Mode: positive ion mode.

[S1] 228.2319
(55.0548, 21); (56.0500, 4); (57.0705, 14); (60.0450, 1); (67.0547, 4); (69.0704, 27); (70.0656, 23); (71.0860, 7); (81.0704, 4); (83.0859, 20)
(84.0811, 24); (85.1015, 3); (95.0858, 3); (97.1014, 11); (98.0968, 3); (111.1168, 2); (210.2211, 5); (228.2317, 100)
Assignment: C14H30NO+; most likely C14H29NO as [M+H]+. No structure assigned. Estimated probability 0.87. Retention time: 358 s.
Assigned peaks: m/z 55.0548 C4H7+ loss of C10H23NO | m/z 56.0500 C3H6N+ loss of C11H24O | m/z 57.0705 C4H9+ loss of C10H21NO | m/z 60.0450 C2H6NO+ loss of C12H24 | m/z 67.0547 C5H7+ loss of C9H23NO | m/z 69.0704 C5H9+ loss of C9H21NO | m/z 70.0656 C4H8N+ loss of C10H22O | m/z 71.0860 C5H11+ loss of C9H19NO | m/z 81.0704 C6H9+ loss of C8H21NO | m/z 83.0859 C6H11+ loss of C8H19NO | m/z 84.0811 C5H10N+ loss of C9H20O | m/z 85.1015 C6H13+ loss of C8H17NO | m/z 95.0858 C7H11+ loss of C7H19NO | m/z 97.1014 C7H13+ loss of C7H17NO | m/z 98.0968 C6H12N+ loss of C8H18O | m/z 111.1168 C8H15+ loss of C6H15NO | m/z 210.2211 C14H28N+ loss of H2O | m/z 228.2317 C14H30NO+ precursor

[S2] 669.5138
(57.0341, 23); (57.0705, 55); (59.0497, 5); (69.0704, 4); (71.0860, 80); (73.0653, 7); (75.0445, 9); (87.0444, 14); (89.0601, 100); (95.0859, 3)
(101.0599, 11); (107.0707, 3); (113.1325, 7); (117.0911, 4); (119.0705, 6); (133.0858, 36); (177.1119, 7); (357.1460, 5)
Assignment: Composition C35H73O11+; not identified further. Likely class: Organooxygen compounds. Estimated probability 0.98. Retention time: 358 s.
Assigned peaks: m/z 57.0341 C3H5O+ | m/z 57.0705 C4H9+ | m/z 59.0497 C3H7O+ | m/z 69.0704 C5H9+ | m/z 71.0860 C5H11+ | m/z 73.0653 C4H9O+ | m/z 75.0445 C3H7O2+ | m/z 87.0444 C4H7O2+ | m/z 89.0601 C4H9O2+ | m/z 101.0599 C5H9O2+ | m/z 113.1325 C8H17+ | m/z 119.0705 C5H11O3+ | m/z 133.0858 C6H13O3+ | m/z 177.1119 C8H17O4+

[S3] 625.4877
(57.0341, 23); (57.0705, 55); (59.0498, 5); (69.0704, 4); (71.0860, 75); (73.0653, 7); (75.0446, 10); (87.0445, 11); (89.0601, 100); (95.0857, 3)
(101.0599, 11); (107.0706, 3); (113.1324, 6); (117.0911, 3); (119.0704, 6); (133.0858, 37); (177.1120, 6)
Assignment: Composition C33H69O10+; not identified further. Estimated probability 0.92. Retention time: 359 s.
Assigned peaks: m/z 57.0341 C3H5O+ | m/z 57.0705 C4H9+ | m/z 59.0498 C3H7O+ | m/z 71.0860 C5H11+ | m/z 73.0653 C4H9O+ | m/z 75.0446 C3H7O2+ | m/z 87.0445 C4H7O2+ | m/z 89.0601 C4H9O2+ | m/z 101.0599 C5H9O2+ | m/z 113.1324 C8H17+ | m/z 119.0704 C5H11O3+ | m/z 133.0858 C6H13O3+ | m/z 177.1120 C8H17O4+

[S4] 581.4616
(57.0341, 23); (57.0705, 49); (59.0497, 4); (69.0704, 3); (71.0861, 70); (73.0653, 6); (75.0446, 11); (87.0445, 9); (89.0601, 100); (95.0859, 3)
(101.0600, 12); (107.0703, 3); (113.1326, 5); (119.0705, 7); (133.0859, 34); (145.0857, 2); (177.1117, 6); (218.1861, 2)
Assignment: Composition C31H65O9+; not identified further. Likely class: Organooxygen compounds. Estimated probability 1.00. Retention time: 360 s.
Assigned peaks: m/z 57.0341 C3H5O+ | m/z 57.0705 C4H9+ | m/z 59.0497 C3H7O+ | m/z 71.0861 C5H11+ | m/z 73.0653 C4H9O+ | m/z 75.0446 C3H7O2+ | m/z 87.0445 C4H7O2+ | m/z 101.0600 C5H9O2+ | m/z 113.1326 C8H17+ | m/z 119.0705 C5H11O3+

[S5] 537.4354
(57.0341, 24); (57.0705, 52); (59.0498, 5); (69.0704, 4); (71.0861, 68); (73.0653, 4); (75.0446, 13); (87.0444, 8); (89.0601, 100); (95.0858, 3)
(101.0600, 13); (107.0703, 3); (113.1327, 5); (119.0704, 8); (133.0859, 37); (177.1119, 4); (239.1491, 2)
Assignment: Composition C29H61O8+; not identified further. Estimated probability 1.00. Retention time: 362 s.
Assigned peaks: m/z 57.0341 C3H5O+ | m/z 57.0705 C4H9+ | m/z 59.0498 C3H7O+ | m/z 71.0861 C5H11+ | m/z 73.0653 C4H9O+ | m/z 75.0446 C3H7O2+ | m/z 87.0444 C4H7O2+ | m/z 101.0600 C5H9O2+ | m/z 113.1327 C8H17+ | m/z 119.0704 C5H11O3+

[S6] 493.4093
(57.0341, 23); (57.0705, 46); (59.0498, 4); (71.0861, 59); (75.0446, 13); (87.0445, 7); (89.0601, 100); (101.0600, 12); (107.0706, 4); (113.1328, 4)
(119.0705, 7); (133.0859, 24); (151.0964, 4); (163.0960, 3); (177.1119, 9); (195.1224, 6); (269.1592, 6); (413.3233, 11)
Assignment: C27H57O7+; most likely C27H56O7 as [M+H]+. No structure assigned. Estimated probability 0.99. Retention time: 363 s.
Assigned peaks: m/z 57.0341 C3H5O+ | m/z 57.0705 C4H9+ | m/z 59.0498 C3H7O+ | m/z 71.0861 C5H11+ | m/z 75.0446 C3H7O2+ | m/z 87.0445 C4H7O2+ | m/z 101.0600 C5H9O2+ | m/z 119.0705 C5H11O3+ | m/z 195.1224 C8H19O5+ | m/z 269.1592 C11H25O7+

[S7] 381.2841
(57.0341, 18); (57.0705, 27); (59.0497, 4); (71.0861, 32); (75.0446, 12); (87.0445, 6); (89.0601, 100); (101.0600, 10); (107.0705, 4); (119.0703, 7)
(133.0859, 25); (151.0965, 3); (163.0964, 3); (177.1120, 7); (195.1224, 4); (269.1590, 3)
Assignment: C19H41O7+; most likely C19H40O7 as [M+H]+. No structure assigned. Estimated probability 0.98. Retention time: 363 s.
Candidates for C19H40O7 [M+H]+, with the chance of each: CCCCC(CC)COCC(O)COCCOCCOCCOCCO (in silico): 0.14 | CCCCCCCCOCC(O)COCCOCCOCCOCCO (in silico): 0.05 | none of these: 0.81
Assigned peaks: m/z 57.0341 C3H5O+ | m/z 57.0705 C4H9+ | m/z 59.0497 C3H7O+ | m/z 71.0861 C5H11+ | m/z 75.0446 C3H7O2+ | m/z 87.0445 C4H7O2+ | m/z 89.0601 C4H9O2+ | m/z 101.0600 C5H9O2+ | m/z 107.0705 C4H11O3+ | m/z 119.0703 C5H11O3+ | m/z 133.0859 C6H13O3+ | m/z 177.1120 C8H17O4+ | m/z 195.1224 C8H19O5+ loss of C11H22O2

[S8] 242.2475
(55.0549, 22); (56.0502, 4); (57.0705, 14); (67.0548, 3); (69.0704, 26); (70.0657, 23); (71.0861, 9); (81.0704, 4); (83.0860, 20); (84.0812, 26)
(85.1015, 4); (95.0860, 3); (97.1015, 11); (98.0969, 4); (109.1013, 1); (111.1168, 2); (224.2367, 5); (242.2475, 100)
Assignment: C15H32NO+; most likely C15H31NO as [M+H]+. No structure assigned. Estimated probability 0.93. Retention time: 363 s.
Assigned peaks: m/z 55.0549 C4H7+ loss of C11H25NO | m/z 56.0502 C3H6N+ loss of C12H26O | m/z 57.0705 C4H9+ loss of C11H23NO | m/z 67.0548 C5H7+ loss of C10H25NO | m/z 69.0704 C5H9+ loss of C10H23NO | m/z 70.0657 C4H8N+ loss of C11H24O | m/z 71.0861 C5H11+ loss of C10H21NO | m/z 81.0704 C6H9+ loss of C9H23NO | m/z 83.0860 C6H11+ loss of C9H21NO | m/z 84.0812 C5H10N+ loss of C10H22O | m/z 85.1015 C6H13+ loss of C9H19NO | m/z 95.0860 C7H11+ loss of C8H21NO | m/z 97.1015 C7H13+ loss of C8H19NO | m/z 98.0969 C6H12N+ loss of C9H20O | m/z 109.1013 C8H13+ loss of C7H19NO | m/z 111.1168 C8H15+ loss of C7H17NO | m/z 242.2475 C15H32NO+ precursor

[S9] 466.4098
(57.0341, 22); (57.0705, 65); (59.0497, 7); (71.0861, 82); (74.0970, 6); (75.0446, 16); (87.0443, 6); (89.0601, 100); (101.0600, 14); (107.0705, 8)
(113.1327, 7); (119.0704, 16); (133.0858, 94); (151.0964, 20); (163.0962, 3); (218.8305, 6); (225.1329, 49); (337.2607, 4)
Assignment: C25H56NO6+; most likely C25H52O6 as [M+NH4]+. No structure assigned. Estimated probability 0.92. Retention time: 364 s.
Assigned peaks: m/z 57.0341 C3H5O+ | m/z 57.0705 C4H9+ | m/z 59.0497 C3H7O+ | m/z 71.0861 C5H11+ | m/z 75.0446 C3H7O2+ | m/z 87.0443 C4H7O2+ | m/z 101.0600 C5H9O2+ | m/z 107.0705 C4H11O3+ | m/z 113.1327 C8H17+ | m/z 119.0704 C5H11O3+ | m/z 151.0964 C6H15O4+ | m/z 225.1329 C9H21O6+

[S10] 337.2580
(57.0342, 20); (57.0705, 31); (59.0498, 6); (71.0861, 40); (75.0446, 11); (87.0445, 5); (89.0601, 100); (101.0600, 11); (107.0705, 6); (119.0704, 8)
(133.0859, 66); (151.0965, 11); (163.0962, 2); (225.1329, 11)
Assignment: C17H37O6+; most likely C17H36O6 as [M+H]+. No structure assigned. Estimated probability 0.99. Retention time: 365 s.
Candidates for C17H36O6 [M+H]+, with the chance of each: CCCCC(CC)COCC(O)COCCOCCOCCO (in silico): 0.12 | CCCCCCCCOCC(O)COCCOCCOCCO (in silico): 0.06 | none of these: 0.82
Assigned peaks: m/z 57.0342 C3H5O+ | m/z 57.0705 C4H9+ | m/z 59.0498 C3H7O+ | m/z 71.0861 C5H11+ | m/z 75.0446 C3H7O2+ | m/z 87.0445 C4H7O2+ | m/z 89.0601 C4H9O2+ | m/z 101.0600 C5H9O2+ | m/z 107.0705 C4H11O3+ | m/z 119.0704 C5H11O3+ | m/z 133.0859 C6H13O3+ | m/z 151.0965 C6H15O4+ loss of C11H22O2 | m/z 225.1329 C9H21O6+ loss of C8H16

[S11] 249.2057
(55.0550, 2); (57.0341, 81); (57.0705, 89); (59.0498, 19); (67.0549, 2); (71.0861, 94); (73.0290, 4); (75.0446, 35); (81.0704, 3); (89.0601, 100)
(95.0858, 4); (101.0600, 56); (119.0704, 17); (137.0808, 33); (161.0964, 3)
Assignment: C13H29O4+; most likely C13H28O4 as [M+H]+. No structure assigned. Estimated probability 0.99. Retention time: 368 s.
Candidates for C13H28O4 [M+H]+, with the chance of each: 3-(2-octoxyethoxy)propane-1,2-diol, CCCCCCCCOCCOCC(O)CO: 0.18 | CCCCCCCCOCC(O)COCCO (in silico): 0.09 | none of these: 0.73
Assigned peaks: m/z 57.0341 C3H5O+ loss of C10H24O3 | m/z 57.0705 C4H9+ loss of C9H20O4 | m/z 59.0498 C3H7O+ loss of C10H22O3 | m/z 71.0861 C5H11+ loss of C8H18O4 | m/z 73.0290 C3H5O2+ loss of C10H24O2 | m/z 75.0446 C3H7O2+ loss of C10H22O2 | m/z 89.0601 C4H9O2+ loss of C9H20O2 | m/z 95.0858 C7H11+ loss of C6H18O4 | m/z 101.0600 C5H9O2+ loss of C8H20O2 | m/z 119.0704 C5H11O3+ loss of C8H18O | m/z 137.0808 C5H13O4+ loss of C8H16

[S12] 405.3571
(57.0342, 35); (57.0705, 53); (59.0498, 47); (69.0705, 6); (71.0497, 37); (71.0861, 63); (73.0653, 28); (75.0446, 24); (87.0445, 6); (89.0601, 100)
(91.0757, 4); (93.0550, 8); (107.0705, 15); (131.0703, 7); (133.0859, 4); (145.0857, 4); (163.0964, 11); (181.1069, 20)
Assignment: C23H49O5+; most likely C23H48O5 as [M+H]+. No structure assigned. Likely class: Glycerolipids. Estimated probability 0.99. Retention time: 371 s.
Assigned peaks: m/z 57.0342 C3H5O+ | m/z 57.0705 C4H9+ | m/z 59.0498 C3H7O+ | m/z 69.0705 C5H9+ | m/z 71.0497 C4H7O+ | m/z 71.0861 C5H11+ | m/z 73.0653 C4H9O+ | m/z 75.0446 C3H7O2+ | m/z 87.0445 C4H7O2+ | m/z 91.0757 C4H11O2+ | m/z 93.0550 C3H9O3+ | m/z 107.0705 C4H11O3+ | m/z 131.0703 C6H11O3+ | m/z 145.0857 C7H13O3+ | m/z 163.0964 C7H15O4+ | m/z 181.1069 C7H17O5+

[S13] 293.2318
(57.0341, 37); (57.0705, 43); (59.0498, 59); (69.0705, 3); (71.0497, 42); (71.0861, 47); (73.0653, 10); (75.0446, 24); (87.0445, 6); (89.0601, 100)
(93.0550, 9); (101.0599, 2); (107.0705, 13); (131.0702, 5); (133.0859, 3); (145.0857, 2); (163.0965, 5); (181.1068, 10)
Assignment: C15H33O5+; most likely C15H32O5 as [M+H]+. No structure assigned. Estimated probability 1.00. Retention time: 372 s.
Assigned peaks: m/z 57.0341 C3H5O+ | m/z 57.0705 C4H9+ | m/z 59.0498 C3H7O+ | m/z 71.0497 C4H7O+ | m/z 71.0861 C5H11+ | m/z 73.0653 C4H9O+ | m/z 75.0446 C3H7O2+ | m/z 87.0445 C4H7O2+ | m/z 89.0601 C4H9O2+ | m/z 93.0550 C3H9O3+ | m/z 107.0705 C4H11O3+ loss of C11H22O2 | m/z 131.0702 C6H11O3+ loss of C9H22O2 | m/z 163.0965 C7H15O4+ loss of C8H18O | m/z 181.1068 C7H17O5+ loss of C8H16

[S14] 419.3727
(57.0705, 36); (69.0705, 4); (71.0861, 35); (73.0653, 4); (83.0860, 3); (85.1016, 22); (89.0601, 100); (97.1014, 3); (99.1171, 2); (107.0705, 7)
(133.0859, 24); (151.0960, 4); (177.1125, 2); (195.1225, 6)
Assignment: C24H51O5+; most likely C24H50O5 as [M+H]+. No structure assigned. Estimated probability 0.98. Retention time: 373 s.
Candidates for C24H50O5 [M+H]+, with the chance of each: 2-[2-[2-(2-hexadecoxyethoxy)ethoxy]ethoxy]ethanol, CCCCCCCCCCCCCCCCOCCOCCOCCOCCO: 0.30 | none of these: 0.70
Assigned peaks: m/z 57.0705 C4H9+ | m/z 71.0861 C5H11+ | m/z 73.0653 C4H9O+ | m/z 85.1016 C6H13+ | m/z 107.0705 C4H11O3+ | m/z 195.1225 C8H19O5+

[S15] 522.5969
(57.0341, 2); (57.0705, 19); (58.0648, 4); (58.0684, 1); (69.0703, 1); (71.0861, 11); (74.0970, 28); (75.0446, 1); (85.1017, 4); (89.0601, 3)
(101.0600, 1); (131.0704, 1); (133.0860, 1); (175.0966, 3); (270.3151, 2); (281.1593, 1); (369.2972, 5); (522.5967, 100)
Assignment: Composition C36H76N+; not identified further. Estimated probability 1.00. Retention time: 374 s.
Assigned peaks: m/z 57.0705 C4H9+ | m/z 58.0648 C3H8N+ | m/z 71.0861 C5H11+ | m/z 74.0970 C4H12N+ | m/z 85.1017 C6H13+ | m/z 270.3151 C18H40N+ | m/z 522.5967 C36H76N+ precursor

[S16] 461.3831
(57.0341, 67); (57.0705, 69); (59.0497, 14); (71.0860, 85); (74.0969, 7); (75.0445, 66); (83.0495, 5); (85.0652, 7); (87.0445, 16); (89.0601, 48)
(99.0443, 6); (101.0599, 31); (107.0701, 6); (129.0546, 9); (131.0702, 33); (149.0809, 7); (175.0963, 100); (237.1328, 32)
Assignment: Composition C26H53O6+; not identified further. Estimated probability 0.98. Retention time: 375 s.
Assigned peaks: m/z 57.0341 C3H5O+ | m/z 57.0705 C4H9+ | m/z 59.0497 C3H7O+ | m/z 71.0860 C5H11+ | m/z 75.0445 C3H7O2+ | m/z 83.0495 C5H7O+ | m/z 85.0652 C5H9O+ | m/z 87.0445 C4H7O2+ | m/z 99.0443 C5H7O2+ | m/z 101.0599 C5H9O2+ | m/z 107.0701 C4H11O3+ | m/z 129.0546 C6H9O3+ | m/z 131.0702 C6H11O3+ | m/z 149.0809 C6H13O4+ | m/z 175.0963 C8H15O4+ | m/z 237.1328 C10H21O6+

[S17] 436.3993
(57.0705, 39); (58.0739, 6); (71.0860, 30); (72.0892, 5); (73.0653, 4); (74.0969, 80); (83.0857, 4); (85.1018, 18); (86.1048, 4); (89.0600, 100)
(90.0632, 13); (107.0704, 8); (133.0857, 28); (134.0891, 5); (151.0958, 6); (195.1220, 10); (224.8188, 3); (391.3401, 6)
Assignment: Composition C24H54NO5+; not identified further. Estimated probability 0.99. Retention time: 377 s.
Assigned peaks: m/z 57.0705 C4H9+ | m/z 71.0860 C5H11+ | m/z 85.1018 C6H13+ | m/z 107.0704 C4H11O3+ | m/z 151.0958 C6H15O4+

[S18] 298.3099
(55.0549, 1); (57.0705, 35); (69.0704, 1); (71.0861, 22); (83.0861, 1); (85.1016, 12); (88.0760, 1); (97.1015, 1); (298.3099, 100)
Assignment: Composition C19H40NO+; not identified further. May be an in-source fragment. Estimated probability 1.00. Retention time: 379 s.
Assigned peaks: m/z 57.0705 C4H9+ | m/z 71.0861 C5H11+ | m/z 85.1016 C6H13+ | m/z 298.3099 C19H40NO+ precursor

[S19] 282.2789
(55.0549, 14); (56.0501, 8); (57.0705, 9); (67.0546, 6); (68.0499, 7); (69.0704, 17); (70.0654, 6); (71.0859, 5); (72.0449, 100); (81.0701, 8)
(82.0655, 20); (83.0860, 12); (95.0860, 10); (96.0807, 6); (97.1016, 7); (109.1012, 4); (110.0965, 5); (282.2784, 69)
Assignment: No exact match. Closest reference: pentadec-2-enal oxime, CCCCCCCCCCCCC=CC=NO ([M+H]+ 240.2322), shifted by +42.0470 (+C3H6). (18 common, 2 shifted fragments) Ion C18H36NO+, neutral C18H35NO. Suggests C3H6 more (longer chain). Retention time: 380 s.
Assigned peaks: m/z 55.0549 C4H7+ | m/z 56.0501 C3H6N+ | m/z 57.0705 C4H9+ | m/z 67.0546 C5H7+ | m/z 68.0499 C4H6N+ | m/z 69.0704 C5H9+ | m/z 70.0654 C4H8N+ | m/z 71.0859 C5H11+ | m/z 72.0449 C3H6NO+ | m/z 81.0701 C6H9+ | m/z 82.0655 C5H8N+ | m/z 83.0860 C6H11+ loss of C12H25NO | m/z 95.0860 C7H11+ loss of C11H25NO | m/z 96.0807 C6H10N+ loss of C12H26O | m/z 97.1016 C7H13+ loss of C11H23NO | m/z 109.1012 C8H13+ loss of C10H23NO | m/z 110.0965 C7H12N+ loss of C11H24O | m/z 282.2784 C18H36NO+ precursor

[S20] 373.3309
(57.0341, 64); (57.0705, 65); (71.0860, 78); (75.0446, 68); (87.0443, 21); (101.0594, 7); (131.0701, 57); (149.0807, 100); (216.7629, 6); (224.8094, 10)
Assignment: C22H45O4+; most likely C22H44O4 as [M+H]+. No structure assigned. Estimated probability 0.97. Retention time: 382 s.
Candidates for C22H44O4 [M+H]+, with the chance of each: CCCCCCCCCCCCCCCCOCC(O)COCC1CO1 (in silico): 0.07 | none of these: 0.93
Assigned peaks: m/z 57.0341 C3H5O+ | m/z 57.0705 C4H9+ | m/z 71.0860 C5H11+ | m/z 75.0446 C3H7O2+ | m/z 87.0443 C4H7O2+ | m/z 101.0594 C5H9O2+ | m/z 131.0701 C6H11O3+ | m/z 149.0807 C6H13O4+

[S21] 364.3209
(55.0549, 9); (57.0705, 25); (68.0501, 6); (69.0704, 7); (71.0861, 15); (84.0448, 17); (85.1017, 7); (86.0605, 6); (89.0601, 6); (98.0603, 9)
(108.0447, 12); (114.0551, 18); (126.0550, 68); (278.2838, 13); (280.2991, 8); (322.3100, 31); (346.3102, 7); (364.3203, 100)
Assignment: Composition C23H42NO2+; not identified further. Estimated probability 0.98. Retention time: 383 s.
Assigned peaks: m/z 55.0549 C4H7+ | m/z 57.0705 C4H9+ | m/z 68.0501 C4H6N+ | m/z 69.0704 C5H9+ | m/z 71.0861 C5H11+ | m/z 84.0448 C4H6NO+ | m/z 85.1017 C6H13+ | m/z 86.0605 C4H8NO+ | m/z 98.0603 C5H8NO+ | m/z 108.0447 C6H6NO+ | m/z 114.0551 C5H8NO2+ | m/z 126.0550 C6H8NO2+ | m/z 346.3102 C23H40NO+ loss of H2O | m/z 364.3203 C23H42NO2+ precursor

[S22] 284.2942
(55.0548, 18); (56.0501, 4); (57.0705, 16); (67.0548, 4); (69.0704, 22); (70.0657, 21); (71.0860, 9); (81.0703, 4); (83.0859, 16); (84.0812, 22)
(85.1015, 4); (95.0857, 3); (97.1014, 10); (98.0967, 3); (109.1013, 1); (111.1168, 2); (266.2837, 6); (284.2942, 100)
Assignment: C18H38NO+; most likely C18H37NO as [M+H]+. No structure assigned. Estimated probability 0.90. Retention time: 385 s.
Candidates for C18H37NO [M+H]+, with the chance of each: N-octadecylidenehydroxylamine, CCCCCCCCCCCCCCCCCC=NO: 0.18 | none of these: 0.82
Assigned peaks: m/z 55.0548 C4H7+ | m/z 56.0501 C3H6N+ | m/z 57.0705 C4H9+ | m/z 67.0548 C5H7+ | m/z 69.0704 C5H9+ | m/z 70.0657 C4H8N+ | m/z 71.0860 C5H11+ | m/z 81.0703 C6H9+ | m/z 83.0859 C6H11+ | m/z 84.0812 C5H10N+ | m/z 85.1015 C6H13+ loss of C12H25NO | m/z 95.0857 C7H11+ loss of C11H27NO | m/z 97.1014 C7H13+ loss of C11H25NO | m/z 98.0967 C6H12N+ loss of C12H26O | m/z 109.1013 C8H13+ loss of C10H25NO | m/z 111.1168 C8H15+ loss of C10H23NO | m/z 284.2942 C18H38NO+ precursor

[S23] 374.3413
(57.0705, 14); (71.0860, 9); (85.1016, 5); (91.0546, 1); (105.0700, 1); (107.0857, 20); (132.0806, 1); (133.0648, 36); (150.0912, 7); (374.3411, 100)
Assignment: C25H44NO+; most likely C25H43NO as [M+H]+. No structure assigned. Estimated probability 0.99. Retention time: 389 s.
Candidates for C25H43NO [M+H]+, with the chance of each: N-hexadecyl-2,4-dimethylbenzamide, CCCCCCCCCCCCCCCCNC(=O)c1ccc(C)cc1C: 0.13 | CCCCCCCCCCCCCCCCNC(=O)c1cc(C)cc(C)c1 (in silico): 0.04 | CCCCCCCCCCCCCCCCNC(=O)c1cccc(C)c1C (in silico): 0.04 | none of these: 0.79
Assigned peaks: m/z 57.0705 C4H9+ | m/z 71.0860 C5H11+ | m/z 85.1016 C6H13+ | m/z 107.0857 C8H11+ | m/z 133.0648 C9H9O+ | m/z 150.0912 C9H12NO+ | m/z 374.3411 C25H44NO+ precursor

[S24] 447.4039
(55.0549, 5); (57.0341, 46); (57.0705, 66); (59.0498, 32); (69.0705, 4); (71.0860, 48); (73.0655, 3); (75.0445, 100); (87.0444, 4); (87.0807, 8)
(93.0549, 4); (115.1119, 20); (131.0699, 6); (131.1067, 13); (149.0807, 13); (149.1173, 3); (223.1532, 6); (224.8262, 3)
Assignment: C26H55O5+; most likely C26H54O5 as [M+H]+. No structure assigned. Likely class: Glycerolipids. Estimated probability 0.91. Retention time: 393 s.
Assigned peaks: m/z 55.0549 C4H7+ | m/z 57.0341 C3H5O+ | m/z 57.0705 C4H9+ | m/z 59.0498 C3H7O+ | m/z 71.0860 C5H11+ | m/z 75.0445 C3H7O2+ | m/z 87.0444 C4H7O2+ | m/z 87.0807 C5H11O+ | m/z 93.0549 C3H9O3+ | m/z 115.1119 C7H15O+ | m/z 131.0699 C6H11O3+ | m/z 131.1067 C7H15O2+ | m/z 149.0807 C6H13O4+

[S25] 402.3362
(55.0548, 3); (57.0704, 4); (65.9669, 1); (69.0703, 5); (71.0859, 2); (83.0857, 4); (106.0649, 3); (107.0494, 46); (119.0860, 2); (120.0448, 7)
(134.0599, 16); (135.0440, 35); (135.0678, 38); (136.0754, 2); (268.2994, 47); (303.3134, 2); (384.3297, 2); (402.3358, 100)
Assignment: C26H44NO2+; most likely C26H43NO2 as [M+H]+. No structure assigned. Estimated probability 0.94. Retention time: 395 s.
Candidates for C26H43NO2 [M+H]+, with the chance of each: CCCCCCCCC=CCCCCCCCCNC(=O)Cc1ccccc1O (in silico): 0.13 | 2-(4-hydroxyphenyl)-N-[(Z)-octadec-9-enyl]acetamide, CCCCCCCCC=CCCCCCCCCNC(=O)Cc1ccc(O)cc1: 0.08 | none of these: 0.79
Assigned peaks: m/z 55.0548 C4H7+ | m/z 57.0704 C4H9+ | m/z 69.0703 C5H9+ | m/z 71.0859 C5H11+ | m/z 83.0857 C6H11+ | m/z 106.0649 C7H8N+ | m/z 107.0494 C7H7O+ | m/z 119.0860 C9H11+ | m/z 120.0448 C7H6NO+ | m/z 134.0599 C8H8NO+ | m/z 135.0440 C8H7O2+ | m/z 135.0678 C8H9NO+• | m/z 136.0754 C8H10NO+ | m/z 268.2994 C18H38N+ loss of C8H6O2 | m/z 402.3358 C26H44NO2+ precursor

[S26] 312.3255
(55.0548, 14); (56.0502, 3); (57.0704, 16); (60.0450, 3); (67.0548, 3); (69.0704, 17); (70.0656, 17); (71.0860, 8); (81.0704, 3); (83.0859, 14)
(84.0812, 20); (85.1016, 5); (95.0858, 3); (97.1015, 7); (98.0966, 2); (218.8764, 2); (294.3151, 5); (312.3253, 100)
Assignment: C20H42NO+; most likely C20H41NO as [M+H]+. No structure assigned. Estimated probability 0.90. Retention time: 399 s.
Assigned peaks: m/z 55.0548 C4H7+ | m/z 56.0502 C3H6N+ | m/z 57.0704 C4H9+ | m/z 60.0450 C2H6NO+ | m/z 67.0548 C5H7+ | m/z 69.0704 C5H9+ | m/z 70.0656 C4H8N+ | m/z 71.0860 C5H11+ | m/z 81.0704 C6H9+ | m/z 83.0859 C6H11+ | m/z 84.0812 C5H10N+ | m/z 85.1016 C6H13+ | m/z 95.0858 C7H11+ | m/z 97.1015 C7H13+ | m/z 98.0966 C6H12N+ | m/z 312.3253 C20H42NO+ precursor

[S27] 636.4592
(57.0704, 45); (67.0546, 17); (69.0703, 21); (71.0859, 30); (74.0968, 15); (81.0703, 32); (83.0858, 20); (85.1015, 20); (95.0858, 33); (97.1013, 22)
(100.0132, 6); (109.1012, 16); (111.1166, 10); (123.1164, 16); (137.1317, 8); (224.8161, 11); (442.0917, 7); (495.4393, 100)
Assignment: Fragments are those of a phosphatidylethanolamine. Mass fits PE 28:0, C33H66NO8P, as [M+H]+. Retention time: 404 s.
Assigned peaks: m/z 57.0704 C4H9+ | m/z 67.0546 C5H7+ | m/z 69.0703 C5H9+ | m/z 71.0859 C5H11+ | m/z 74.0968 C4H12N+ | m/z 81.0703 C6H9+ | m/z 83.0858 C6H11+ | m/z 85.1015 C6H13+ | m/z 95.0858 C7H11+ | m/z 97.1013 C7H13+ | m/z 109.1012 C8H13+ | m/z 111.1166 C8H15+ | m/z 123.1164 C9H15+

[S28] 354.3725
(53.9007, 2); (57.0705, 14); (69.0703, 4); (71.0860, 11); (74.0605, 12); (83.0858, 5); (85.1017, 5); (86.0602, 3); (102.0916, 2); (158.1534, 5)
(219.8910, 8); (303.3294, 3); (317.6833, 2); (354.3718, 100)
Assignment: C23H48NO+; most likely C23H47NO as [M+H]+. No structure assigned. Estimated probability 0.96. Retention time: 406 s.
Assigned peaks: m/z 57.0705 C4H9+ | m/z 69.0703 C5H9+ | m/z 71.0860 C5H11+ | m/z 74.0605 C3H8NO+ | m/z 83.0858 C6H11+ | m/z 85.1017 C6H13+ | m/z 86.0602 C4H8NO+ | m/z 102.0916 C5H12NO+ | m/z 158.1534 C9H20NO+ loss of C14H28 | m/z 354.3718 C23H48NO+ precursor

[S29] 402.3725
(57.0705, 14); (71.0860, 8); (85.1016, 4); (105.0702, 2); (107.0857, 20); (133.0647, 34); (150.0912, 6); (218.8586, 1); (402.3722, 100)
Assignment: C27H48NO+; most likely C27H47NO as [M+H]+. No structure assigned. Likely class: Benzene and substituted derivatives. Estimated probability 0.99. Retention time: 408 s.
Candidates for C27H47NO [M+H]+, with the chance of each: 2,3-dimethyl-N-octadecylbenzamide, CCCCCCCCCCCCCCCCCCNC(=O)c1cccc(C)c1C: 0.35 | CCCCCCCCCCCCCCCCCCNC(=O)c1cc(C)cc(C)c1 (in silico): 0.05 | CCCCCCCCCCCCCCCCCCNC(=O)c1ccc(C)cc1C (in silico): 0.04 | none of these: 0.56
Assigned peaks: m/z 57.0705 C4H9+ | m/z 71.0860 C5H11+ | m/z 85.1016 C6H13+ | m/z 105.0702 C8H9+ | m/z 107.0857 C8H11+ | m/z 133.0647 C9H9O+ | m/z 150.0912 C9H12NO+ | m/z 402.3722 C27H48NO+ precursor

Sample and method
Species: Streptomyces sp.
Mass spectrometer: Q Exactive HF
Study design: Non-targeted metabolomics of extracts from Streptomyces isolates, intended for natural product discovery in a teaching class. Extracts of several isolates are compared with a media blank and a QC mix.
Project: Tuebingen Natural Product discover Class
Accession: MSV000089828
